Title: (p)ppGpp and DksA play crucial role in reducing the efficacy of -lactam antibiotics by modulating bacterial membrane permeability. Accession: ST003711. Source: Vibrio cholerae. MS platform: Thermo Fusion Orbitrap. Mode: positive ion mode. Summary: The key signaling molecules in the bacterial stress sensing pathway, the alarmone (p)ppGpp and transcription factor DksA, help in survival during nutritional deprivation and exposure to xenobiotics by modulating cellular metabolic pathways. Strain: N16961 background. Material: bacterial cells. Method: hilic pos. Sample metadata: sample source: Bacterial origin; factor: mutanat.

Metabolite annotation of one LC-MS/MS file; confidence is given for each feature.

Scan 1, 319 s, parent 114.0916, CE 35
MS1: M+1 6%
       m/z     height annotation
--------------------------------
    55.018          3   C3H3O+
    55.054          5    C4H7+
    67.055          2    C5H7+
    68.050          2   C4H6N+
    69.070         12    C5H9+
    72.081          2  C4H10N+
    76.944          1
    77.098          1
    79.055         16    C6H7+
    86.097          2  C5H12N+
    96.081          7  C6H10N+
    97.065          2   C6H9O+
   114.092        100 C6H12NO+ precursor
ID: Composition C6H12NO+; not identified further.

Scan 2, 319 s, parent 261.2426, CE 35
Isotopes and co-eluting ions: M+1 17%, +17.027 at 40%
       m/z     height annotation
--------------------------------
    57.070         29    C4H9+
    59.050        100   C3H7O+
    71.086         28   C5H11+
    77.958          3
    85.101         13   C6H13+
    85.981          4
    88.111          3
   103.076         35 C5H11O2+
   104.963          3
   112.896         47
   138.132          4
   148.155          3
   175.828          4
ID: Ion C15H33O3+, likely [M+H]+ of C15H32O3; structure open.
Chance of each structure for C15H32O3 [M+H]+: 1-[2-(2-methoxyethoxy)ethoxy]decane, CCCCCCCCCCOCCOCCOC 45% | not listed 55%

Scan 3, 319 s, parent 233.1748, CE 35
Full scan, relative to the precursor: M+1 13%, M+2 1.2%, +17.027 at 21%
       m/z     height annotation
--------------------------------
    57.034        100   C3H5O+
    59.050         36   C3H7O+
    80.016          6
    99.081          9  C6H11O+
   114.092         10
ID: Composition C12H25O4+; not identified further.
Chance of each structure: C=CCOCC(C)OCC(C)OCC(C)O as [M+H]+ 15% | Tetrapropylene glycol, CC(O)COC(C)COC(C)COC(C)CO as [M+H-H2O]+ 5% | not listed 80%

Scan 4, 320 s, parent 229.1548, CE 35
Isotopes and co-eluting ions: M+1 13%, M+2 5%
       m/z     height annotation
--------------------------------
    70.066        100   C4H8N+
   112.896         17
   130.862         11
   135.113         10 C5H15N2O2+
   216.777         11
ID: Composition C11H21N2O3+; not identified further.
Chance of each structure for C11H20N2O3 [M+H]+: Pro-ile, CCC(C)C(NC(=O)C1CCCN1)C(=O)O 16% | not listed 84%

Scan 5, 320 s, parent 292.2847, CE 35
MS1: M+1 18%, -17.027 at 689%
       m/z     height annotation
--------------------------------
    55.055          2
    57.034          4
    57.070         52    C4H9+
    59.050        100   C3H7O+
    71.086         45   C5H11+
    85.102         44   C6H13+
    99.117          3
   117.092         14 C6H13O2+
   135.102          8 C6H15O3+
   187.031          2
ID: Ion C16H38NO3+, likely [M+NH4]+ of C16H34O3; structure open.

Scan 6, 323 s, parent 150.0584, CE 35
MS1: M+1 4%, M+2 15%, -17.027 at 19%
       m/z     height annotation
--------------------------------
    56.050        100   C3H6N+
    61.011         98   C2H5S+
    74.024         11
   102.055         21 C4H8NO2+
   104.053         39 C4H10NS+
   133.032         31 C5H9O2S+
ID: [M+H]+, C5H11NO2S, CSCCC(N)C(=O)O, Methionine [level 2] Isomers are not excluded.

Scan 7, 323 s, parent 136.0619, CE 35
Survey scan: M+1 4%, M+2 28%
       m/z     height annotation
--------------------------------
    92.025          5  C4H2N3+
    94.040          4  C4H4N3+
   119.036         25  C5H3N4+
   136.062        100 C5H6N5+ precursor
ID: Composition C5H6N5+; not identified further.

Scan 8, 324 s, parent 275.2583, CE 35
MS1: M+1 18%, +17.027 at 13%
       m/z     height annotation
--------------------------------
    56.909          2
    57.070         35    C4H9+
    59.050        100   C3H7O+
    69.070          4
    71.086         67   C5H11+
    85.102         50   C6H13+
   117.091          7 C6H13O2+
ID: Ion C16H35O3+, likely [M+H]+ of C16H34O3; structure open.
Chance of each structure for C16H34O3 [M+H]+: 1-(1-decoxypropan-2-yloxy)propan-2-ol, CCCCCCCCCCOCC(C)OCC(C)O 11% | CC(C)CCCC(C)CCOCC(C)OCC(C)O (in silico) 8% | not listed 81%

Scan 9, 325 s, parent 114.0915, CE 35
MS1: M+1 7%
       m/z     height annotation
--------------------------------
    55.018          2   C3H3O+
    55.055          6    C4H7+
    67.054          3    C5H7+
    68.050          2   C4H6N+
    69.070         12    C5H9+
    79.055         17    C6H7+
    85.933          1
    96.081          7  C6H10N+
   114.092        100 C6H12NO+ precursor
ID: Composition C6H12NO+; not identified further.

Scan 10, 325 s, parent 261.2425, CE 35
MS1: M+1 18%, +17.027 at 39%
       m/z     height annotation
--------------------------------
    57.070         41    C4H9+
    59.050        100   C3H7O+
    62.967          3
    63.039          4
    71.086         26   C5H11+
    73.927          3
    85.102         19   C6H13+
   103.076         33 C5H11O2+
   103.920          3
   112.896         55
   124.828          4
   155.857          4
   228.055          4
   239.785          4
ID: Ion C15H33O3+, likely [M+H]+ of C15H32O3; structure open. Class: Organooxygen compounds.
Chance of each structure for C15H32O3 [M+H]+: 1-[2-(2-methoxyethoxy)ethoxy]decane, CCCCCCCCCCOCCOCCOC 45% | not listed 55%

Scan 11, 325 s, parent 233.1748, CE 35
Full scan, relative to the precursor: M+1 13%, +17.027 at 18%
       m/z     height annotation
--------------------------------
    57.034        100   C3H5O+
    59.050         43   C3H7O+
    87.068          6
   111.911          6
ID: Composition C12H25O4+; not identified further.
Chance of each structure: 3-[3-(3-prop-2-enoxypropoxy)propoxy]propan-1-ol, C=CCOCCCOCCCOCCCO as [M+H]+ 6% | Tetrapropylene glycol, CC(O)COC(C)COC(C)COC(C)CO as [M+H-H2O]+ 5% | CC=COC(C)COCC(C)OCC(C)O as [M+H]+ (in silico) 3% | not listed 86%

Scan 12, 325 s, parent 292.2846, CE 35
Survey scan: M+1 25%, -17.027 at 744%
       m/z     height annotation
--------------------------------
    57.034          3
    57.070         45    C4H9+
    59.050        100   C3H7O+
    64.088          2
    69.070          2
    71.086         50   C5H11+
    85.102         44   C6H13+
    99.118          3
   112.896          3
   114.893          3
   117.092         13 C6H13O2+
   135.102          7 C6H15O3+
   191.054          2
   191.851          2
   227.771          2
   279.216          2
ID: Ion C16H38NO3+, likely [M+NH4]+ of C16H34O3; structure open.

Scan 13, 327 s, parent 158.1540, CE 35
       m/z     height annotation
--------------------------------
    58.066        100   C3H8N+
    69.079         19
    87.996         19
   158.154         97 C9H20NO+ precursor
ID: Composition C9H20NO+; not identified further.
Chance of each structure for C9H19NO [M+H]+: 2,2,6,6-Tetramethyl-4-piperidinol, CC1(C)CC(O)CC(C)(C)N1 25% | not listed 75%

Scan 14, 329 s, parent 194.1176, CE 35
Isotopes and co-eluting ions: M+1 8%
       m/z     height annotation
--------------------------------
    53.058          6
    58.065         27   C3H8N+
    59.049         22   C3H7O+
    70.958         11
   101.885          8
   103.985          7
   107.050         60   C7H7O+
   127.895          7
   135.045        100  C8H7O2+
   138.881          8
   156.892          8
   194.118         66 C11H16NO2+ precursor
ID: Composition C11H16NO2+; not identified further.
Chance of each structure for C11H16NO2 [M]+: (4-carboxyphenyl)methyl-trimethylazanium, C[N+](C)(C)Cc1ccc(C(=O)O)cc1 33% | not listed 67%

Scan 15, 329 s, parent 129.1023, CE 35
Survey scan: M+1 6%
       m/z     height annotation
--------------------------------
    53.021          4
    58.065          6   C3H8N+
    85.076         12  C4H9N2+
    86.050          4
   109.012          4
   111.088          5
   111.092         25 C6H11N2+
   129.103        100 C6H13N2O+ precursor
ID: Composition C6H13N2O+; not identified further.

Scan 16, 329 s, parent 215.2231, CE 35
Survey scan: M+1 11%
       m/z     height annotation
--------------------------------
    70.066         77   C4H8N+
    72.081         10  C4H10N+
    84.081        100  C5H10N+
   101.126          8
   112.112         11  C7H14N+
   114.893          9
   116.071         14
   127.123          9 C7H15N2+
   149.978         10
   215.223         10 C11H27N4+ precursor
ID: Ion C11H27N4+, likely [M+H]+ of C11H26N4; structure open. Class: Organonitrogen compounds.
Chance of each structure for C11H26N4 [M+H]+: 1,4,8,12-tetrazacyclopentadecane, C1CNCCCNCCNCCCNC1 17% | 1,4,7,11-tetrazacyclopentadecane, C1CCNCCNCCNCCCNC1 13% | C=NCCCNCCCCNCCCN 13% | CN1CCCNCCNCCCNCC1 3% | not listed 54%

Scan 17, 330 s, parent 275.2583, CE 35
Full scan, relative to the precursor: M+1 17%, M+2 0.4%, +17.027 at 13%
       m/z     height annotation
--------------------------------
    57.070         36    C4H9+
    59.050        100   C3H7O+
    69.070          3
    71.086         66   C5H11+
    85.102         59   C6H13+
    97.102          2
   117.091          6 C6H13O2+
   156.179          2
ID: Ion C16H35O3+, likely [M+H]+ of C16H34O3; structure open.
Chance of each structure for C16H34O3 [M+H]+: 1-(1-decoxypropan-2-yloxy)propan-2-ol, CCCCCCCCCCOCC(C)OCC(C)O 11% | CC(C)CCCC(C)CCOCC(C)OCC(C)O (in silico) 8% | not listed 81%

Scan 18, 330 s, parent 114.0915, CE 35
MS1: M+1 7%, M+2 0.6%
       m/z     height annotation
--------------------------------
    55.018          2   C3H3O+
    55.054          5    C4H7+
    69.070         10    C5H9+
    72.081          2  C4H10N+
    77.039          2
    79.055         14    C6H7+
    86.050          1
    86.074          1
    95.050          2
    96.081          9  C6H10N+
    97.065          2   C6H9O+
   108.918          2
   114.092        100 C6H12NO+ precursor
ID: Composition C6H12NO+; not identified further.

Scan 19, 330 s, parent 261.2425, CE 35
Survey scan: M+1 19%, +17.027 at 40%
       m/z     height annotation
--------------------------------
    51.050          4
    57.070         40    C4H9+
    59.050        100   C3H7O+
    71.086         28   C5H11+
    74.919          4
    85.102         25   C6H13+
   103.076         35 C5H11O2+
   112.896         69
   161.042          4
   198.234          4
   234.763          4
ID: Ion C15H33O3+, likely [M+H]+ of C15H32O3; structure open. Class: Organooxygen compounds.
Chance of each structure for C15H32O3 [M+H]+: 1-[2-(2-methoxyethoxy)ethoxy]decane, CCCCCCCCCCOCCOCCOC 45% | not listed 55%

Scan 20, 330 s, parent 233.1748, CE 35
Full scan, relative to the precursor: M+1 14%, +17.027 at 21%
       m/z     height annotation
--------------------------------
    57.034        100   C3H5O+
    59.049         38   C3H7O+
    69.061          7
   100.881          7
   141.064          8
ID: Composition C12H25O4+; not identified further.
Chance of each structure: CC=COC(C)COCC(C)OCC(C)O as [M+H]+ (in silico) 7% | 3-[3-(3-prop-2-enoxypropoxy)propoxy]propan-1-ol, C=CCOCCCOCCCOCCCO as [M+H]+ 6% | Tetrapropylene glycol, CC(O)COC(C)COC(C)COC(C)CO as [M+H-H2O]+ 6% | not listed 81%
